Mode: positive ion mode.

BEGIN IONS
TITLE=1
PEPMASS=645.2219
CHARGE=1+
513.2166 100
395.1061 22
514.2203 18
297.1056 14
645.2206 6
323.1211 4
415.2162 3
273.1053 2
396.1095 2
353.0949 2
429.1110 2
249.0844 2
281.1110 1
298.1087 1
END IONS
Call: Not annotated. RT = 2.3 min

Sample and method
Sample origin: Flavobacterium sp. GV030
Acquired on: Q Exactive
Sample metadata: medium: R2A; extract: methanol-water (1:1); strain: Flavobacterium sp. GV030; method: C18 reverse phase, positive mode, Q Exactive; material: culture supernatant
Data set: Populus trees 153 microbial isolates
